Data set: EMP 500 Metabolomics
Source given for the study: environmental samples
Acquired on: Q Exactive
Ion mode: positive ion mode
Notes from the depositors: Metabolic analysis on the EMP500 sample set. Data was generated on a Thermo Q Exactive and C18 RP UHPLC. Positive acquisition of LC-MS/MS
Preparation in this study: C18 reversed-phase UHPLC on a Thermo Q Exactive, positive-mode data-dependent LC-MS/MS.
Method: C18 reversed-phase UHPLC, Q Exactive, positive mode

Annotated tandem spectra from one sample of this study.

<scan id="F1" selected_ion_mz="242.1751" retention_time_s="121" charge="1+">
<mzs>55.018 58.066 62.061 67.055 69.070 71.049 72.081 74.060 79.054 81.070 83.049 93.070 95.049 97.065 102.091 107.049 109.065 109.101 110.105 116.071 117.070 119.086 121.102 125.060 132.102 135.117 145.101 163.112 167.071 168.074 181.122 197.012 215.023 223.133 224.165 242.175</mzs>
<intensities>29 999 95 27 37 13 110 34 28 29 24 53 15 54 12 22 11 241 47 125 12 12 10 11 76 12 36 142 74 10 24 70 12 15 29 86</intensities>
<label>"" "C3H8N+" "C2H8NO+" "" "" "" "C4H10N+" "" "" "" "" "C7H9+" "" "C6H9O+" "" "" "" "C8H13+" "" "C5H10NO2+" "" "" "" "" "C6H14NO2+" "" "" "C11H15O+ (C2H9NO2 lost)" "" "" "" "" "" "" "" "C13H24NO3+ precursor"</label>
</scan>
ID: Tentative composition C13H24NO3+. Estimated probability 0.86.

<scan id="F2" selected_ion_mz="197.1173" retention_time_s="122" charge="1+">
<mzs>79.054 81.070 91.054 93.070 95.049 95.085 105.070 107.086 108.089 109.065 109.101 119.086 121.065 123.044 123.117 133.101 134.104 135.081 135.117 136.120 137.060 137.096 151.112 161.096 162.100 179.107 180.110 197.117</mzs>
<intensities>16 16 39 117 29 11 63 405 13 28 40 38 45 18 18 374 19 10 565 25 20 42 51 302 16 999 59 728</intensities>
<label>"C6H7+" "C6H9+" "C7H7+" "C7H9+" "C6H7O+" "C7H11+" "C8H9+ (C3H8O3 lost)" "C8H11+ (C3H6O3 lost)" "" "C7H9O+ (C4H8O2 lost)" "C8H13+ (C3H4O3 lost)" "C9H11+ (C2H6O3 lost)" "C8H9O+ (C3H8O2 lost)" "C7H7O2+ (C4H10O lost)" "C9H15+ (C2H2O3 lost)" "C10H13+ (CH2O2 + H2O lost)" "" "C9H11O+ (C2H6O2 lost)" "C10H15+ (CH2O3 lost)" "" "C8H9O2+ (C3H8O lost)" "C9H13O+ (C2H4O2 lost)" "C10H15O+ (CH2O2 lost)" "C11H13O+ (2 H2O lost)" "" "C11H15O2+ (H2O lost)" "" "C11H17O3+ precursor"</label>
</scan>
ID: Putatively Loliolide (C11H16O3, [M+H]+): CC1(C)CC(O)CC2(C)OC(=O)C=C12. (Organoheterocyclic compounds > Benzofurans)

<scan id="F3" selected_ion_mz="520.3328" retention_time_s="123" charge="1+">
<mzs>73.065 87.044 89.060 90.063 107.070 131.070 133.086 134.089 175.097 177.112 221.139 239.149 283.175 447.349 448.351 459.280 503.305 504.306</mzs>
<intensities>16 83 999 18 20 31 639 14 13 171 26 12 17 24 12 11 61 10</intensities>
<label>"C4H9O+" "C4H7O2+" "C4H9O2+ from *CCOCCO" "" "" "C6H11O3+" "C6H13O3+ from *CCOCCOCCO" "" "C8H15O4+" "C8H17O4+ from *CCOCCOCCOCCO" "C10H21O5+ from *CCOCCOCCOCCOCCO" "" "" "" "" "" "C22H47O12+ (NH3 lost)" ""</label>
</scan>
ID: C22H46O12, seen as [M+NH4]+. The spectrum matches undecaethylene glycol, OCCOCCOCCOCCOCCOCCOCCOCCOCCOCCOCCO (MSI level 2). Compound class: Organooxygen compounds.

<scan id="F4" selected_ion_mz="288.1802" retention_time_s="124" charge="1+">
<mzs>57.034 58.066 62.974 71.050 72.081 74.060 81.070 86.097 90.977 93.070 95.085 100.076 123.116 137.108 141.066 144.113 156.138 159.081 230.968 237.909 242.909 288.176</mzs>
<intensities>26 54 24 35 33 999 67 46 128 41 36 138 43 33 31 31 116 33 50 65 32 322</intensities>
<label>"" "C3H8N+" "" "" "" "C3H8NO+" "C6H9+" "C5H12N+" "" "C7H9+" "" "C5H10NO+" "C9H15+" "" "" "" "C9H18NO+" "" "" "" "" ""</label>
</scan>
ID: Likely formula C14H25NO5 ([M+H]+, ion C14H26NO5+). Estimated probability 0.95.
Possible structures for C14H25NO5 [M+H]+ (probability): 16% COC(=O)CCC(=O)OC1CC(C)(C)N(O)C(C)(C)C1; 11% CC1(C)CC(OC(=O)CCCC(=O)O)CC(C)(C)N1O (in silico); 4% CC(CC(=O)O)C(=O)OC1CC(C)(C)N(O)C(C)(C)C1; 69% other

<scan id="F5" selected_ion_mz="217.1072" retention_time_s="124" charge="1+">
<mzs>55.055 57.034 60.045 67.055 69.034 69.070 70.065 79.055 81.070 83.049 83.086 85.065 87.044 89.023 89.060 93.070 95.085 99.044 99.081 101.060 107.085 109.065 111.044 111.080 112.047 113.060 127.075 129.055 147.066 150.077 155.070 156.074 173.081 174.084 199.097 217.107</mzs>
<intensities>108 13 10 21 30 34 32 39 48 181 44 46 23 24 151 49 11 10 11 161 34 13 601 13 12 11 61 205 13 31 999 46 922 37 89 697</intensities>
<label>"C4H7+" "" "" "" "" "" "" "" "C6H9+" "C5H7O+" "C6H11+" "C5H9O+" "" "" "C4H9O2+" "C7H9+" "" "" "" "C5H9O2+" "" "" "C6H7O2+" "" "" "" "C7H11O2+ (C3H6O3 lost)" "C6H9O3+ (C4H8O2 lost)" "" "" "C8H11O3+ (C2H6O2 lost)" "" "C8H13O4+ (C2H4O lost)" "" "C10H15O4+ (H2O lost)" "C10H17O5+ precursor"</label>
</scan>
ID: The ion is C10H17O5+. Estimated probability 0.99.

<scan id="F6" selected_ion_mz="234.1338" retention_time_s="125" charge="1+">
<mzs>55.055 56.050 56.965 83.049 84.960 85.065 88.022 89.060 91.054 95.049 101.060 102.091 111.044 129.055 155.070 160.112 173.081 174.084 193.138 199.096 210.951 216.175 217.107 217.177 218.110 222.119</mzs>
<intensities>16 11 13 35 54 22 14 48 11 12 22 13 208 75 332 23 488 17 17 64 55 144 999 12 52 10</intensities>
<label>"" "" "" "" "" "" "" "C4H9O2+" "" "" "" "" "C6H7O2+" "C6H9O3+" "C8H11O3+ (C2H9NO2 lost)" "" "C8H13O4+ (C2H7NO lost)" "" "" "C10H15O4+ (H2O + NH3 lost)" "" "" "C10H17O5+ (NH3 lost)" "" "" ""</label>
</scan>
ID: The ion is C10H20NO5+. Estimated probability 1.00.

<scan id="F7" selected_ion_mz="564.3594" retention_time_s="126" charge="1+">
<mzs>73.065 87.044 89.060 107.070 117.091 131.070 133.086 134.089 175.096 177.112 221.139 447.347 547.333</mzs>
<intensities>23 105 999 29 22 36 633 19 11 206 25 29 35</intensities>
<label>"C4H9O+" "C4H7O2+" "C4H9O2+ from *CCOCCO" "" "C6H13O2+" "C6H11O3+" "C6H13O3+ from *CCOCCOCCO" "" "C8H15O4+" "C8H17O4+ from *CCOCCOCCOCCO" "C10H21O5+ from *CCOCCOCCOCCOCCO" "" "C24H51O13+ (NH3 lost)"</label>
</scan>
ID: Putatively dodecaethylene glycol (C24H50O13, [M+NH4]+): OCCOCCOCCOCCOCCOCCOCCOCCOCCOCCOCCOCCO. Compound class: Organic oxygen compounds / Organooxygen compounds.

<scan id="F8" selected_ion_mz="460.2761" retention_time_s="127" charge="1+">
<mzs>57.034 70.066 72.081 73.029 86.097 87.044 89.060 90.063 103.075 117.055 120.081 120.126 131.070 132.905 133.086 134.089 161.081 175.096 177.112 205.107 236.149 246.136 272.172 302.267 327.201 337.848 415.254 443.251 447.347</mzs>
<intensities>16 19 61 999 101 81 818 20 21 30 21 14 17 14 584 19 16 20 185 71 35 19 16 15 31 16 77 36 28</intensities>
<label>"" "" "" "C3H5O2+" "" "C4H7O2+" "C4H9O2+" "" "" "" "" "" "" "" "C6H13O3+" "" "" "" "C8H17O4+" "C9H17O5+" "" "" "" "" "" "" "C18H39O10+ (CH3NO lost)" "" ""</label>
</scan>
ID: Likely formula C19H38O11 ([M+NH4]+, ion C19H42NO11+). Class: Carboxylic acids and derivatives. Estimated probability 0.96.
Possible structures for C19H38O11 [M+NH4]+ (probability): 21% O=COCCOCCOCCOCCOCCOCCOCCOCCOCCO (in silico); 79% other

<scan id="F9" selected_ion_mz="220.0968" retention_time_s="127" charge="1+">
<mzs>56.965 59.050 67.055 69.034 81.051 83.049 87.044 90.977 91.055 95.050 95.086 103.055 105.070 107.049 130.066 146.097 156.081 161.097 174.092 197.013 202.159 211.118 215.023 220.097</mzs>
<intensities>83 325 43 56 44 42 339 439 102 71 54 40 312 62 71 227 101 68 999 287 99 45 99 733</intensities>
<label>"" "C3H7O+" "C5H7+" "C4H5O+" "" "C5H7O+" "C4H7O2+" "" "C7H7+" "C6H7O+" "C7H11+" "" "C8H9+" "C7H7O+" "C9H8N+ (C3H6O3 lost)" "C10H12N+ (C2H2O3 lost)" "C11H10N+ (CH2O2 + H2O lost)" "C11H13O+ (CHNO2 lost)" "C11H12NO+ (CH2O2 lost)" "" "" "" "" "C12H14NO3+ precursor"</label>
</scan>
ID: The ion is C12H14NO3+. Estimated probability 1.00.

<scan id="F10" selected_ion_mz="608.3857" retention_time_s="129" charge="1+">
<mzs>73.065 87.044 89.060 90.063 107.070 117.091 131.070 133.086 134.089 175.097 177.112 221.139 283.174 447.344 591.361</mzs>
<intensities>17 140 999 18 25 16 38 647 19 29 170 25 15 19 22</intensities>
<label>"C4H9O+" "C4H7O2+" "C4H9O2+" "" "" "C6H13O2+" "" "C6H13O3+" "" "" "C8H17O4+" "C10H21O5+" "" "" ""</label>
</scan>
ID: Level 3: C26H54O14 | [M+NH4]+ | HO-PEG13-OH or isomer | OCCOCCOCCOCCOCCOCCOCCOCCOCCOCCOCCOCCOCCO

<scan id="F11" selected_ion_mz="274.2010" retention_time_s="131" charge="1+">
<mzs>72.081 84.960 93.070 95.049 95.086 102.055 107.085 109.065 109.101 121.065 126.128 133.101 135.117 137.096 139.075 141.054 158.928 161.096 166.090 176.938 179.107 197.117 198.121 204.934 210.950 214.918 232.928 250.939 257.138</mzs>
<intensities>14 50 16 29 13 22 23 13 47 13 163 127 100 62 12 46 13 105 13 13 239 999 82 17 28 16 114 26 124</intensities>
<label>"" "" "" "" "" "" "" "" "C8H13+" "" "C8H16N+" "C10H13+" "C10H15+" "C9H13O+" "" "C7H9O3+" "" "C11H13O+" "" "" "C11H15O2+ (C3H13NO2 lost)" "C11H17O3+ (C3H11NO lost)" "" "" "" "" "" "" ""</label>
</scan>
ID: The ion is C14H28NO4+. Estimated probability 0.95.

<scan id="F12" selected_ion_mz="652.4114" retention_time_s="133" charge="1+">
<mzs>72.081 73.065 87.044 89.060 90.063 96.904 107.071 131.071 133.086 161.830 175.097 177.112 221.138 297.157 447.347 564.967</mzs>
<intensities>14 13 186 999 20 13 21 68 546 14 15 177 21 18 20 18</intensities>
<label>"" "C4H9O+" "C4H7O2+" "C4H9O2+" "" "" "" "C6H11O3+" "C6H13O3+" "" "C8H15O4+" "C8H17O4+" "C10H21O5+" "" "" ""</label>
</scan>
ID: Level 3: C28H58O15 | [M+NH4]+ | HO-PEG14-OH or isomer | OCCOCCOCCOCCOCCOCCOCCOCCOCCOCCOCCOCCOCCOCCO

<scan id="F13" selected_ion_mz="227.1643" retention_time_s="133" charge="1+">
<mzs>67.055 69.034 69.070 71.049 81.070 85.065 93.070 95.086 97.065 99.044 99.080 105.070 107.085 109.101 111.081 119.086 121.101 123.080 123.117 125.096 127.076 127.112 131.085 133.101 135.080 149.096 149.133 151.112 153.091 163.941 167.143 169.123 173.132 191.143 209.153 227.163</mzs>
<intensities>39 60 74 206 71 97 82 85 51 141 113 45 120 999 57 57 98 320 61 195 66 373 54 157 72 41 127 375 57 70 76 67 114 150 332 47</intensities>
<label>"" "C4H5O+" "C5H9+" "C4H7O+" "C6H9+" "C5H9O+" "C7H9+" "C7H11+" "C6H9O+" "C5H7O2+" "C6H11O+" "C8H9+" "C8H11+" "C8H13+" "C7H11O+" "C9H11+" "C9H13+" "C8H11O+" "C9H15+" "C8H13O+" "C7H11O2+" "C8H15O+" "C10H11+ (C3H12O3 lost)" "C10H13+ (C3H10O3 lost)" "" "C10H13O+ (C3H10O2 lost)" "C11H17+ (C2H6O3 lost)" "C10H15O+ (C3H8O2 lost)" "C9H13O2+ (C4H10O lost)" "" "C11H19O+ (C2H4O2 lost)" "C10H17O2+ (C3H6O lost)" "C13H17+ (3 H2O lost)" "C13H19O+ (2 H2O lost)" "C13H21O2+ (H2O lost)" "C13H23O3+ precursor"</label>
</scan>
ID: Likely formula C13H22O3 ([M+H]+, ion C13H23O3+). Estimated probability 0.89.
Possible structures for C13H22O3 [M+H]+ (probability): 19% 6,6-dimethyl-2,5,10-undecanetrione, CC(=O)CCCC(C)(C)C(=O)CCC(C)=O; 81% other

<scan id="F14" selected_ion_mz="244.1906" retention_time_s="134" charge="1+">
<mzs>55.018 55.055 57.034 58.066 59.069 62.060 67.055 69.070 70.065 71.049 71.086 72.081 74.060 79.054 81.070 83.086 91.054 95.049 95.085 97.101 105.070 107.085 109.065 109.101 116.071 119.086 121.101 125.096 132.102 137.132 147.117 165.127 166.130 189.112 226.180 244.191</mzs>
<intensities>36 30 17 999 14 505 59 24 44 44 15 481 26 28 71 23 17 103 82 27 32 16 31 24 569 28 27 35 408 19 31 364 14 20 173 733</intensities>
<label>"" "" "" "C3H8N+" "" "C2H8NO+" "C5H7+" "" "C4H8N+" "C4H7O+" "" "C4H10N+" "" "" "C6H9+" "" "" "C6H7O+" "C7H11+" "" "" "" "" "" "C5H10NO2+" "" "" "" "C6H14NO2+" "" "" "C11H17O+ (C2H9NO2 lost)" "" "" "C13H24NO2+ (H2O lost)" "C13H26NO3+ precursor"</label>
</scan>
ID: The ion is C13H26NO3+. Estimated probability 1.00.

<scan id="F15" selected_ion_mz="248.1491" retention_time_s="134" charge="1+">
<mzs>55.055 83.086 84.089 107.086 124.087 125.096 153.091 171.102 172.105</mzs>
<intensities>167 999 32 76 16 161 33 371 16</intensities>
<label>"C4H7+" "C6H11+" "" "C8H11+" "" "C8H13O+" "" "C9H15O3+ (C2H7NO2 lost)" ""</label>
</scan>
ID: Likely formula C11H18O5 ([M+NH4]+, ion C11H22NO5+). Estimated probability 0.90.

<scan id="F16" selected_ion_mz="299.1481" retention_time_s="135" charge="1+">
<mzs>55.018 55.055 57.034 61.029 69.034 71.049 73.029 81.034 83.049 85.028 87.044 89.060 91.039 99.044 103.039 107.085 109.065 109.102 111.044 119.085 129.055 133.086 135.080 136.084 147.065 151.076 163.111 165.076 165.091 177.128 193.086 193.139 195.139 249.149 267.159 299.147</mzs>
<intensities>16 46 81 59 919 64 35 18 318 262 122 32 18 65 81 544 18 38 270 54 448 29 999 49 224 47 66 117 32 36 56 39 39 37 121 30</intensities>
<label>"" "C4H7+" "C3H5O+" "C2H5O2+" "C4H5O+" "C4H7O+" "" "" "C5H7O+" "C4H5O2+" "C4H7O2+" "" "" "C5H7O2+" "C4H7O3+" "C8H11+" "" "" "C6H7O2+" "C9H11+" "C6H9O3+" "" "C9H11O+" "" "C6H11O4+" "C9H11O2+" "C11H15O+" "C6H13O5+" "" "" "C11H13O3+" "" "" "" "" "C15H23O6+ precursor"</label>
</scan>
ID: Likely formula C15H22O6 ([M+H]+, ion C15H23O6+). Estimated probability 0.98.
Possible structures for C15H22O6 [M+H]+ (probability): 14% Cc1ccc(C2OCC(O)C(C(O)C(O)CO)O2)cc1C; 11% Cc1ccc(C2OC(CO)C(O)C(C(O)CO)O2)cc1C; 5% Cc1ccc(C2OCC(O)C(C(O)C(O)CO)O2)c(C)c1; 70% other

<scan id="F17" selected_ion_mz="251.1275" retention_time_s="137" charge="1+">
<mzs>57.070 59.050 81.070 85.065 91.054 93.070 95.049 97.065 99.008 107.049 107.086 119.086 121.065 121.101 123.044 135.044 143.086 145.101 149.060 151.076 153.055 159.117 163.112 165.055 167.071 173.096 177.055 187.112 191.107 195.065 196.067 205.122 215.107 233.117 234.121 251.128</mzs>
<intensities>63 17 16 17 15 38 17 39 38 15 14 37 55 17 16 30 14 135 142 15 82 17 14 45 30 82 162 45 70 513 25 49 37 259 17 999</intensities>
<label>"C4H9+" "" "" "" "" "C7H9+" "" "C6H9O+" "C4H3O3+" "" "" "C9H11+" "C8H9O+" "" "" "C8H7O2+" "" "C11H13+" "C9H9O2+" "" "C8H9O3+ (C6H10O lost)" "" "" "C9H9O3+ (C5H10O lost)" "C9H11O3+ (C5H8O lost)" "C12H13O+ (C2H6O3 lost)" "C10H9O3+ (C4H10O lost)" "C13H15O+ (CH2O2 + H2O lost)" "C12H15O2+ (C2H4O2 lost)" "C10H11O4+ (C4H8 lost)" "" "C13H17O2+ (CH2O2 lost)" "C14H15O2+ (2 H2O lost)" "C14H17O3+ (H2O lost)" "" "C14H19O4+ precursor"</label>
</scan>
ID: Likely formula C14H18O4 ([M+H]+, ion C14H19O4+). Estimated probability 0.92.

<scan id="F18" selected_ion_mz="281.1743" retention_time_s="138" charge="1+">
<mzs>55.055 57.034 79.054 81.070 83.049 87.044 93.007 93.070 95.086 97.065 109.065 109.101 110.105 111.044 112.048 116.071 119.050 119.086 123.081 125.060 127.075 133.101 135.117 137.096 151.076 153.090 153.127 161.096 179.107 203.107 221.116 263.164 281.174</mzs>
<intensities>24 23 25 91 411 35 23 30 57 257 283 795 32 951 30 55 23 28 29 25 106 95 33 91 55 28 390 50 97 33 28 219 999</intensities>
<label>"" "" "" "C6H9+" "C5H7O+" "" "" "" "C7H11+" "C6H9O+" "C7H9O+" "C8H13+" "" "C6H7O2+" "" "" "" "" "" "" "C7H11O2+" "C10H13+" "" "C9H13O+" "C9H11O2+" "" "C10H17O+" "C11H13O+" "C11H15O2+" "" "" "C16H23O3+ (H2O lost)" "C16H25O4+ precursor"</label>
</scan>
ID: The ion is C16H25O4+. Estimated probability 0.99.
